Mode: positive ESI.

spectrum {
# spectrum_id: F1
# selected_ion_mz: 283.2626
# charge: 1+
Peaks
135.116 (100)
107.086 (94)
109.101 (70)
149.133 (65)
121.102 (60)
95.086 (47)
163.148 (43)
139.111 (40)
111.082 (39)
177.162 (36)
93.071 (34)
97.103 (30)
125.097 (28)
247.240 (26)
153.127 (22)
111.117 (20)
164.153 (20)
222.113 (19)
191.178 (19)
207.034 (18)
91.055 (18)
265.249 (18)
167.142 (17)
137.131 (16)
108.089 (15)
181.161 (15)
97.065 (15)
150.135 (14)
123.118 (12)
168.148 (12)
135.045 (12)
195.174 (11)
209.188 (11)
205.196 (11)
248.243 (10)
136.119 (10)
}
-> Likely formula C18H34O2 ([M+H]+, ion C18H35O2+). (p = 0.91). It comes off at 10.1 min.
Peak assignments: 91.055 C7H7+ | 95.086 C7H11+ | 97.065 C6H9O+ | 107.086 C8H11+ | 109.101 C8H13+ | 111.117 C8H15+ | 121.102 C9H13+ | 123.118 C9H15+ | 135.116 C10H15+ | 139.111 C9H15O+ | 149.133 C11H17+ | 153.127 C10H17O+ | 195.174 C13H23O+ (C5H12O lost) | 205.196 C15H25+ (C3H10O2 lost) | 247.240 C18H31+ (2 H2O lost)

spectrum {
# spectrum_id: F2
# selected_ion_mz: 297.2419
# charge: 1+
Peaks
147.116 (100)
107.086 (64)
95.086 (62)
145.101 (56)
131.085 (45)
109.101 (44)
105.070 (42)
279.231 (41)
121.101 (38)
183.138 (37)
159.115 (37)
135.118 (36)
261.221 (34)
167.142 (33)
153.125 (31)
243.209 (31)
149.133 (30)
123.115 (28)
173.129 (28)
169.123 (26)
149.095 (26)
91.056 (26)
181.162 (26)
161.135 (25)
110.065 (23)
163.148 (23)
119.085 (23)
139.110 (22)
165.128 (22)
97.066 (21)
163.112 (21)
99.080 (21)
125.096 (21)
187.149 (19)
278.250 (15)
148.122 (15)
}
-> The ion is C18H33O3+. (p = 1.00). It comes off at 9.5 min.
Peak assignments: 95.086 C7H11+ | 99.080 C6H11O+ | 105.070 C8H9+ | 107.086 C8H11+ | 109.101 C8H13+ | 119.085 C9H11+ | 121.101 C9H13+ | 125.096 C8H13O+ | 131.085 C10H11+ | 145.101 C11H13+ | 147.116 C11H15+ | 149.133 C11H17+ | 163.112 C11H15O+ | 163.148 C12H19+ | 165.128 C11H17O+ | 167.142 C11H19O+ | 169.123 C10H17O2+ | 183.138 C11H19O2+ | 261.221 C18H29O+ (2 H2O lost) | 279.231 C18H31O2+ (H2O lost)

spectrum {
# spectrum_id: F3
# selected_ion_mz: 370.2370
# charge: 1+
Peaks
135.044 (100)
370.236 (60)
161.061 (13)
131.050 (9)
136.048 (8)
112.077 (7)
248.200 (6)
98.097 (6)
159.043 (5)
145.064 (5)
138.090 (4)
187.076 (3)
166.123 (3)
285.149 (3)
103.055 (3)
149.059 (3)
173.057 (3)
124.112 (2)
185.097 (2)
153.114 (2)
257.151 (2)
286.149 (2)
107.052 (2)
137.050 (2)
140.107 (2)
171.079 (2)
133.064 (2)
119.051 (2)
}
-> The ion is C23H32NO3+. Class: Benzodioxoles. (p = 1.00). It comes off at 9.8 min.
Peak assignments: 98.097 C6H12N+ | 135.044 C8H7O2+ | 145.064 C10H9O+ | 161.061 C10H9O2+ | 248.200 C16H26NO+ | 370.236 C23H32NO3+ precursor

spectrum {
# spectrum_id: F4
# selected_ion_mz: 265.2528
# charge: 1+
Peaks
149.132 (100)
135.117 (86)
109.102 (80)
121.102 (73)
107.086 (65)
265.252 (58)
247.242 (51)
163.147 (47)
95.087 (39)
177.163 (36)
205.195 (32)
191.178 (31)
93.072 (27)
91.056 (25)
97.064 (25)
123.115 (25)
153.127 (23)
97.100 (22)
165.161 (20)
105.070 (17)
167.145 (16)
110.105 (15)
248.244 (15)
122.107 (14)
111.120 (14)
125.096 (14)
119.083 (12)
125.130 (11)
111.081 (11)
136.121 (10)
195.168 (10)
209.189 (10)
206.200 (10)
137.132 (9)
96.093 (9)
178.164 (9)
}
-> The ion is C18H33O+. (p = 1.00). It comes off at 9.6 min.
Peak assignments: 97.100 C7H13+ | 105.070 C8H9+ | 107.086 C8H11+ | 111.081 C7H11O+ | 125.096 C8H13O+ | 135.117 C10H15+ | 137.132 C10H17+ | 149.132 C11H17+ | 153.127 C10H17O+ | 163.147 C12H19+ | 177.163 C13H21+ (C5H12O lost) | 205.195 C15H25+ (C3H8O lost) | 209.189 C14H25O+ (C4H8 lost) | 247.242 C18H31+ (H2O lost) | 265.252 C18H33O+ precursor

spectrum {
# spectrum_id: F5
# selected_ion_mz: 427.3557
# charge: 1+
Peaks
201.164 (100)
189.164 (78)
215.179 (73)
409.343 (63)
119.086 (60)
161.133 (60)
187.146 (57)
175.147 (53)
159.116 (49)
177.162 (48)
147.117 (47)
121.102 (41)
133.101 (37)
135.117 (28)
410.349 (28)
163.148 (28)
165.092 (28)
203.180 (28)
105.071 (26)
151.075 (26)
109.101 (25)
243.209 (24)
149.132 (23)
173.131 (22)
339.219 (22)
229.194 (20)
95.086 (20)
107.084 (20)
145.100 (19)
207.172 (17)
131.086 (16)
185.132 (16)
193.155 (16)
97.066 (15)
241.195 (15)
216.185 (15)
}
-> The ion is C29H47O2+. (p = 1.00). It comes off at 10.7 min.
Peak assignments: 95.086 C7H11+ | 105.071 C8H9+ | 109.101 C8H13+ | 119.086 C9H11+ | 121.102 C9H13+ | 131.086 C10H11+ | 133.101 C10H13+ | 135.117 C10H15+ | 145.100 C11H13+ | 147.117 C11H15+ | 149.132 C11H17+ | 151.075 C9H11O2+ | 159.116 C12H15+ | 161.133 C12H17+ | 163.148 C12H19+ | 165.092 C10H13O2+ | 175.147 C13H19+ | 185.132 C14H17+ | 189.164 C14H21+ | 201.164 C15H21+ | 203.180 C15H23+ | 215.179 C16H23+ | 229.194 C17H25+ | 241.195 C18H25+

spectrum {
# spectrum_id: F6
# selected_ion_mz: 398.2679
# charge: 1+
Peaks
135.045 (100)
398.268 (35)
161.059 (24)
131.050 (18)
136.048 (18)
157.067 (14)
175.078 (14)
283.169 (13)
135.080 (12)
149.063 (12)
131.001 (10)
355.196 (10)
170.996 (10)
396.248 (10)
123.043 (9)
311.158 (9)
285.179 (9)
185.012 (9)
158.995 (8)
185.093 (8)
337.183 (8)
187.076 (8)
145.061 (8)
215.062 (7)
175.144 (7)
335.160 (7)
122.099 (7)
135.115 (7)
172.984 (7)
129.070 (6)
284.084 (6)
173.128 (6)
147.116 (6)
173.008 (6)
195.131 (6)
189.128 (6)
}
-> The ion is C25H36NO3+. Class: Benzodioxoles. (p = 0.99). It comes off at 10.5 min.
Peak assignments: 123.043 C7H7O2+ | 129.070 C10H9+ | 131.050 C9H7O+ | 135.045 C8H7O2+ | 135.080 C9H11O+ | 147.116 C11H15+ | 161.059 C10H9O2+ | 187.076 C12H11O2+ | 189.128 C13H17O+ | 283.169 C19H23O2+ | 398.268 C25H36NO3+ precursor

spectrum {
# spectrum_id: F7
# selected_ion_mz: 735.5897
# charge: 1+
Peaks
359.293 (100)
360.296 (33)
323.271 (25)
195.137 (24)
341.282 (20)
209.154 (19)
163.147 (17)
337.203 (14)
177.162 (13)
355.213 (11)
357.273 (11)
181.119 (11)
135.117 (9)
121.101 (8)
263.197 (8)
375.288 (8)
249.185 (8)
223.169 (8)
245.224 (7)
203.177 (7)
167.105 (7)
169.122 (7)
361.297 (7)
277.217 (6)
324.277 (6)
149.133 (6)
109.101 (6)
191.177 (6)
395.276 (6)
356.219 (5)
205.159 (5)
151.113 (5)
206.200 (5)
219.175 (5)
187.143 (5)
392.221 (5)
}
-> The ion is C48H79O5+. This ion alone may not settle the call. (p = 0.96). It comes off at 9.2 min.
Peak assignments: 109.101 C8H13+ | 121.101 C9H13+ | 135.117 C10H15+ | 149.133 C11H17+ | 169.122 C10H17O2+ | 195.137 C12H19O2+ | 205.159 C14H21O+ | 209.154 C13H21O2+ | 219.175 C15H23O+ | 223.169 C14H23O2+ | 249.185 C16H25O2+ | 277.217 C18H29O2+ | 341.282 C24H37O+ | 359.293 C24H39O2+ | 375.288 C24H39O3+

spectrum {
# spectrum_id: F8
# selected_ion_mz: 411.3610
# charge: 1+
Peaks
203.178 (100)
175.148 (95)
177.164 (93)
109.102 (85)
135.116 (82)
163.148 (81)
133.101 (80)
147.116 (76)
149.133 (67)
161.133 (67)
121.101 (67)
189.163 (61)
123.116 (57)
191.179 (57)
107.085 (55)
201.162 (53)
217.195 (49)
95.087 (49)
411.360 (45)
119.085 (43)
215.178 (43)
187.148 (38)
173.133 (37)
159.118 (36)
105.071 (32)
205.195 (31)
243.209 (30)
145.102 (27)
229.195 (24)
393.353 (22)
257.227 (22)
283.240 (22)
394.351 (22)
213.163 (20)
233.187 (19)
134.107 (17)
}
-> The ion is C29H47O+. Class: Prenol lipids. (p = 1.00). It comes off at 10.4 min.
Peak assignments: 107.085 C8H11+ | 119.085 C9H11+ | 121.101 C9H13+ | 123.116 C9H15+ | 133.101 C10H13+ | 135.116 C10H15+ | 145.102 C11H13+ | 147.116 C11H15+ | 149.133 C11H17+ | 159.118 C12H15+ | 161.133 C12H17+ | 163.148 C12H19+ | 173.133 C13H17+ | 175.148 C13H19+ | 177.164 C13H21+ | 187.148 C14H19+ | 189.163 C14H21+ | 191.179 C14H23+ | 203.178 C15H23+ | 205.195 C15H25+ | 213.163 C16H21+ | 217.195 C16H25+ | 229.195 C17H25+ | 257.227 C19H29+ | 393.353 C29H45+ (H2O lost) | 411.360 C29H47O+ precursor

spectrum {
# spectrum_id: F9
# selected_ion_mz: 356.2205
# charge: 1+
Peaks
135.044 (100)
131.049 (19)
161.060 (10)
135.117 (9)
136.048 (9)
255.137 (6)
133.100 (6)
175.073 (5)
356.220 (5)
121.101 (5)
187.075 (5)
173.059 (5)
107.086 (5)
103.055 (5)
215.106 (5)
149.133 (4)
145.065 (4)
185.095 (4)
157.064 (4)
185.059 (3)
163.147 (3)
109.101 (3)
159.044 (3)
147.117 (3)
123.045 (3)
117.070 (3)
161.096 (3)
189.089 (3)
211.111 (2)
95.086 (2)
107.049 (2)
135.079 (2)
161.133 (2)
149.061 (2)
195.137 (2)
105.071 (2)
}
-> The ion is C22H30NO3+. Class: Benzodioxoles. (p = 1.00). It comes off at 9.3 min.
Peak assignments: 103.055 C8H7+ | 107.086 C8H11+ | 121.101 C9H13+ | 131.049 C9H7O+ | 133.100 C10H13+ | 135.044 C8H7O2+ | 135.117 C10H15+ | 145.065 C10H9O+ | 149.133 C11H17+ | 161.060 C10H9O2+ | 173.059 C11H9O2+ | 187.075 C12H11O2+ | 215.106 C14H15O2+ | 255.137 C17H19O2+ | 356.220 C22H30NO3+ precursor

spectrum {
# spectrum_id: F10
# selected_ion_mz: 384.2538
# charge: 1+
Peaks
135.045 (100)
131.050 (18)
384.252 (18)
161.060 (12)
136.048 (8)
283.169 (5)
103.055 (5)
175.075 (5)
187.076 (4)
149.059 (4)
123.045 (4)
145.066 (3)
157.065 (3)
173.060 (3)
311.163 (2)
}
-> Level 2: guineensine | C24H33NO3 | [M+H]+ | CC(C)CNC(=O)C=CC=CCCCCCCC=Cc1ccc2c(c1)OCO2 Chain, branch and double-bond positions are not determined. It comes off at 10.2 min.
Peak assignments: 103.055 C8H7+ | 123.045 C7H7O2+ | 131.050 C9H7O+ | 135.045 C8H7O2+ | 145.066 C10H9O+ | 149.059 C9H9O2+ | 157.065 C11H9O+ | 161.060 C10H9O2+ | 173.060 C11H9O2+ | 175.075 C11H11O2+ | 187.076 C12H11O2+ | 283.169 C19H23O2+ | 384.252 C24H34NO3+ precursor

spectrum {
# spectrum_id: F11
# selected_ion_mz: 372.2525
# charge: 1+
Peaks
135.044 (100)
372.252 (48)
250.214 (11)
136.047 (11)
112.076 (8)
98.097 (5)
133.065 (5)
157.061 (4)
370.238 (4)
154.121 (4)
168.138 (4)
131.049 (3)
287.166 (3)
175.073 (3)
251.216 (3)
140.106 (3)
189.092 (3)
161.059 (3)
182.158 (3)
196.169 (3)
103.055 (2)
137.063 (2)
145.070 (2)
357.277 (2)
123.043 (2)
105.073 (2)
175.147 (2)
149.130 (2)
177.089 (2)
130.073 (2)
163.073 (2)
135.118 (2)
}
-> The ion is C23H34NO3+. Class: Benzodioxoles. (p = 1.00). It comes off at 10.1 min.
Peak assignments: 98.097 C6H12N+ | 112.076 C6H10NO+ | 133.065 C9H9O+ | 135.044 C8H7O2+ | 168.138 C10H18NO+ | 372.252 C23H34NO3+ precursor

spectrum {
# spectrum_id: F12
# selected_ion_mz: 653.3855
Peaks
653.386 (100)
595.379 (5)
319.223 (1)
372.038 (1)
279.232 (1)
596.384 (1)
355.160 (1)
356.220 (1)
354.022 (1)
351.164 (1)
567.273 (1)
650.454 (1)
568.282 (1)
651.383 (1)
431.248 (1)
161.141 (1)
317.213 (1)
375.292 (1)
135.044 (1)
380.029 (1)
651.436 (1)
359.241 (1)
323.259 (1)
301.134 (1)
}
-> Unknown. It comes off at 9.4 min.

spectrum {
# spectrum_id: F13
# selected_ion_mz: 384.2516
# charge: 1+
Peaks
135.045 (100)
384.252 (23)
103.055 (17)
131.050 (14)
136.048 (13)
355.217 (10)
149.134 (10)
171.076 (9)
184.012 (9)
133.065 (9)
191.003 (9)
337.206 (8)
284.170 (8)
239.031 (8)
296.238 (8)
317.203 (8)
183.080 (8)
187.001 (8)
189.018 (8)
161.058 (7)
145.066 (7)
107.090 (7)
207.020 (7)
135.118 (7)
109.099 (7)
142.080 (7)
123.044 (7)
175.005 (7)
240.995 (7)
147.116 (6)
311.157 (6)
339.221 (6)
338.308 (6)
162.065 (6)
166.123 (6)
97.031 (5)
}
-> The ion is C24H34NO3+. Class: Benzodioxoles. (p = 0.99). It comes off at 10.8 min.
Peak assignments: 123.044 C7H7O2+ | 131.050 C9H7O+ | 133.065 C9H9O+ | 135.045 C8H7O2+ | 135.118 C10H15+ | 147.116 C11H15+ | 166.123 C10H16NO+ | 183.080 C13H11O+ | 296.238 C21H30N+ (C3H4O3 lost) | 384.252 C24H34NO3+ precursor

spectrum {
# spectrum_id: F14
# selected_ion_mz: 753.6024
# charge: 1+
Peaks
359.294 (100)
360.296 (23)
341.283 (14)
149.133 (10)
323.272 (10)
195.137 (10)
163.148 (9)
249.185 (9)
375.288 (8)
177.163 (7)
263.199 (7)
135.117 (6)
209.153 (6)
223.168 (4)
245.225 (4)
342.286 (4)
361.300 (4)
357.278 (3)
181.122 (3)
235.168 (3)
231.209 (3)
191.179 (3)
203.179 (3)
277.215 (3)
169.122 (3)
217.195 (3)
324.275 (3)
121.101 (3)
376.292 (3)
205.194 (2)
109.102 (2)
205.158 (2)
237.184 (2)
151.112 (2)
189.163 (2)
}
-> The ion is C48H81O6+. Class: Steroids and steroid derivatives. (p = 1.00). It comes off at 9.2 min.
Peak assignments: 135.117 C10H15+ | 149.133 C11H17+ | 163.148 C12H19+ | 177.163 C13H21+ | 195.137 C12H19O2+ | 209.153 C13H21O2+ | 223.168 C14H23O2+ | 245.225 C18H29+ | 249.185 C16H25O2+ | 263.199 C17H27O2+ | 323.272 C24H35+ | 341.283 C24H37O+ | 359.294 C24H39O2+ | 375.288 C24H39O3+

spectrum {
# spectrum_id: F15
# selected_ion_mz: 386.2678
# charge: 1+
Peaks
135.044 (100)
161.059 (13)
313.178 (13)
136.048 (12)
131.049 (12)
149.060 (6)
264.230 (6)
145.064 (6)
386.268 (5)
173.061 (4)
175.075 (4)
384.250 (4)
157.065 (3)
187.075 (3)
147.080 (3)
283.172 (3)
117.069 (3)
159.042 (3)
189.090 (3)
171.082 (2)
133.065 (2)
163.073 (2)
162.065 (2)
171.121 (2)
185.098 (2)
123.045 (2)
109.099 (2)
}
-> The ion is C24H36NO3+. (p = 0.99). It comes off at 10.4 min.
Peak assignments: 131.049 C9H7O+ | 135.044 C8H7O2+ | 149.060 C9H9O2+ | 161.059 C10H9O2+ | 173.061 C11H9O2+ | 386.268 C24H36NO3+ precursor

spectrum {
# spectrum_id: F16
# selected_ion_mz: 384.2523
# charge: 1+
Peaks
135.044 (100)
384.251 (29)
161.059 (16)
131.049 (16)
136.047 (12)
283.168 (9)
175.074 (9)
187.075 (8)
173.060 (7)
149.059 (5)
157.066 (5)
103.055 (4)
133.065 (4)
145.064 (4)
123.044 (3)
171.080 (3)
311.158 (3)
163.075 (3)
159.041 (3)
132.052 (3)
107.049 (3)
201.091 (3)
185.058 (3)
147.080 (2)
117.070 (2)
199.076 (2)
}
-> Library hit: guineensine; C24H33NO3; [M+H]+; CC(C)CNC(=O)C=CC=CCCCCCCC=Cc1ccc2c(c1)OCO2. Chain isomers are possible. (Organoheterocyclic compounds > Benzodioxoles). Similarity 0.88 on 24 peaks. It comes off at 10.1 min.
Peak assignments: 103.055 C8H7+ | 107.049 C7H7O+ | 117.070 C9H9+ | 123.044 C7H7O2+ | 131.049 C9H7O+ | 133.065 C9H9O+ | 135.044 C8H7O2+ | 145.064 C10H9O+ | 147.080 C10H11O+ | 149.059 C9H9O2+ | 161.059 C10H9O2+ | 163.075 C10H11O2+ | 171.080 C12H11O+ | 173.060 C11H9O2+ | 187.075 C12H11O2+ | 201.091 C13H13O2+ | 283.168 C19H23O2+ | 384.251 C24H34NO3+ precursor

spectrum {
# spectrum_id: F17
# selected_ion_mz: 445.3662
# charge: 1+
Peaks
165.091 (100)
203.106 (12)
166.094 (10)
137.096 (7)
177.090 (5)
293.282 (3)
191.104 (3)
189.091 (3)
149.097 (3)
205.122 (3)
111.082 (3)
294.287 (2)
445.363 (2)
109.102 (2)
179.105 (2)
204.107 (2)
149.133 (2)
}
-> The ion is C29H49O3+. Class: Prenol lipids. (p = 0.99). It comes off at 10.4 min.
Peak assignments: 137.096 C9H13O+ | 165.091 C10H13O2+ | 177.090 C11H13O2+ | 203.106 C13H15O2+ | 445.363 C29H49O3+ precursor

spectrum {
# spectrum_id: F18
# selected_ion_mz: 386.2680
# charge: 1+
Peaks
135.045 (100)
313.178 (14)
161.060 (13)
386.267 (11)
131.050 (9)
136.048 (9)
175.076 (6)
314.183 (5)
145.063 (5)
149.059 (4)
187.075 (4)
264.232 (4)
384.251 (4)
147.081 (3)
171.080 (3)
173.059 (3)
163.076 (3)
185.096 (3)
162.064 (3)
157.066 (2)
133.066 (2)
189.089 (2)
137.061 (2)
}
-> The ion is C24H36NO3+. Class: Benzodioxoles. (p = 1.00). It comes off at 10.4 min.
Peak assignments: 131.050 C9H7O+ | 135.045 C8H7O2+ | 161.060 C10H9O2+ | 175.076 C11H11O2+ | 313.178 C20H25O3+ (C4H11N lost) | 386.267 C24H36NO3+ precursor

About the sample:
Source: Homo sapiens
Mass spectrometer: maXis
Run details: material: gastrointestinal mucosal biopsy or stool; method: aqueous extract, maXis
Project: Human dataset
Keywords: Human, Gastrointestinal tract
